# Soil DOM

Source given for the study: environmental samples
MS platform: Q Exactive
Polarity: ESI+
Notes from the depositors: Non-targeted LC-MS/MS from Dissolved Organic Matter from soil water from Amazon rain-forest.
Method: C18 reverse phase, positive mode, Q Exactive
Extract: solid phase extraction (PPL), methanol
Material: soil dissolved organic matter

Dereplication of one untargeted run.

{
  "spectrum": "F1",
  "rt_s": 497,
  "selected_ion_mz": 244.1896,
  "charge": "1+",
  "peaks": [[81.0696,798,"C6H9+"],[83.0853,786,"C6H11+"],[93.0693,630,"C7H9+"],[97.0645,386],[107.0851,597,"C8H11+"],[111.0799,398],[121.1008,598,"C9H13+"],[149.1319,2585,"C11H17+"],[159.1161,569,"C12H15+"],[166.1583,1965,"C11H20N+"],[167.1423,1217,"C11H19O+"],[184.1685,539,"C11H22NO+"],[194.1528,563,"C12H20NO+"],[212.1635,10000,"C12H22NO2+"]]
}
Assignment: Ion C13H26NO3+, likely [M+H]+ of C13H25NO3; structure open. (p = 1.00)

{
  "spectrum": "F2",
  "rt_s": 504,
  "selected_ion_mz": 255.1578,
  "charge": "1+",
  "peaks": [[95.0851,483,"C7H11+"],[109.1007,1696,"C8H13+"],[125.0956,421,"C8H13O+"],[135.0798,369],[137.0954,555,"C9H13O+"],[139.0747,1256,"C8H11O2+"],[140.9998,325],[149.1319,1195,"C11H17+"],[151.1475,1132,"C11H19+"],[167.1424,933,"C11H19O+"],[191.1422,441,"C13H19O+"],[193.1577,374],[195.1370,10000,"C12H19O2+"],[255.1579,963,"precursor"]]
}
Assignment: Composition C14H23O4+; not identified further. (p = 0.99)

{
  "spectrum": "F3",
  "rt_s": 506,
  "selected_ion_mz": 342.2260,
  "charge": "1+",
  "peaks": [[121.1006,6499,"C9H13+"],[186.1115,7051,"C9H16NO3+"],[205.1221,4924],[219.1372,6851],[247.1327,5693,"C15H19O3+"],[261.1826,5029],[265.1419,7056,"C15H21O4+"],[289.1782,8755,"C18H25O3+"],[293.1364,6279],[307.1519,6387],[307.1884,10000,"C18H27O4+"],[324.2167,5034,"C18H30NO4+"],[325.1622,6655],[325.1995,5303,"C18H29O5+"]]
}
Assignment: Composition C18H32NO5+; not identified further. (p = 0.96)

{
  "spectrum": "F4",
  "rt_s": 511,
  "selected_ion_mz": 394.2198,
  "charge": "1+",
  "peaks": [[133.0643,5249,"C9H9O+"],[145.0638,6016,"C10H9O+"],[147.0798,3325,"C10H11O+"],[281.1519,3210,"C19H21O2+"],[299.1624,4961,"C19H23O3+"],[313.1775,3215,"C20H25O3+"],[313.2151,3054],[327.1579,3591,"C20H23O4+"],[331.1886,4817,"C20H27O4+"],[341.2092,4167],[345.1681,4749,"C20H25O5+"],[359.1832,10000,"C21H27O5+"],[359.2208,6147],[377.1940,8555,"C21H29O6+"]]
}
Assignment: Ion C21H32NO6+, likely [M+NH4]+ of C21H28O6; structure open. (p = 0.97)

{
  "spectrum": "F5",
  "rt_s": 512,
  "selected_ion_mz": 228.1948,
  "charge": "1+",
  "peaks": [[79.0540,635,"C6H7+"],[81.0697,2686,"C6H9+"],[83.0853,673,"C6H11+"],[93.0695,662,"C7H9+"],[95.0851,3713,"C7H11+"],[105.0694,697,"C8H9+"],[109.1007,692,"C8H13+"],[119.0850,1216,"C9H11+"],[133.1005,1130,"C10H13+"],[161.1318,2031,"C12H17+"],[179.1420,797,"C12H19O+"],[196.1686,2532,"C12H22NO+"],[211.1681,1268,"C13H23O2+"],[228.1948,10000,"precursor"]]
}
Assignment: Composition C13H26NO2+; not identified further. (p = 1.00)

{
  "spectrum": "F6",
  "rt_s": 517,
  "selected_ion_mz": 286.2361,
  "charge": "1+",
  "peaks": [[81.0697,1941,"C6H9+"],[93.0696,934,"C7H9+"],[95.0851,4275,"C7H11+"],[107.0851,1094,"C8H11+"],[109.1006,3660,"C8H13+"],[121.1006,2240,"C9H13+"],[135.1161,1776,"C10H15+"],[191.1783,1113,"C14H23+"],[209.1891,10000,"C14H25O+"],[223.1681,1245,"C14H23O2+"],[237.1839,6211,"C15H25O2+"],[251.1630,1085],[254.2103,7607,"C15H28NO2+"],[269.1734,1041]]
}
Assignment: Composition C16H32NO3+; not identified further. (p = 0.98)

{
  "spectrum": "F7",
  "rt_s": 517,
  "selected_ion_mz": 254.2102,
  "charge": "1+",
  "peaks": [[81.0697,2993,"C6H9+"],[95.0850,7104,"C7H11+"],[107.0852,2268,"C8H11+"],[109.1007,4985,"C8H13+"],[121.1007,2876,"C9H13+"],[135.1161,2377,"C10H15+"],[179.1425,1984,"C12H19O+"],[191.1793,1760,"C14H23+"],[209.1890,10000,"C14H25O+"],[219.1730,1895,"C15H23O+"],[237.1845,5693,"C15H25O2+"],[238.0429,2449],[239.0503,6260],[254.2109,2145,"precursor"]]
}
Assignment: Composition C15H28NO2+; not identified further. (p = 1.00)

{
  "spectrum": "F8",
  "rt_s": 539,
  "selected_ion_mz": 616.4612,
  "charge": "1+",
  "peaks": [[99.0803,503,"C6H11O+"],[115.0750,1153,"C6H11O2+"],[117.0906,10000,"C6H13O2+"],[175.1322,3835,"C9H19O3+"],[233.1736,1343,"C12H25O4+"],[291.2145,543,"C15H31O5+"]]
}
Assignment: PPG (10), CC(O)COC(C)COC(C)COC(C)COC(C)COC(C)COC(C)COC(C)COC(C)COC(C)CO or a close isomer (C30H62O11, [M+NH4]+). (p = 0.94).
Structure candidates for C30H62O11 [M+NH4]+, most likely first: PPG (10), CC(O)COC(C)COC(C)COC(C)COC(C)COC(C)COC(C)COC(C)COC(C)COC(C)CO 0.48; CC(O)COC(C)COC(C)COC(C)COC(C)COCC(C)OCC(C)OCC(C)OCC(C)OCC(C)O 0.10; none of these 0.42
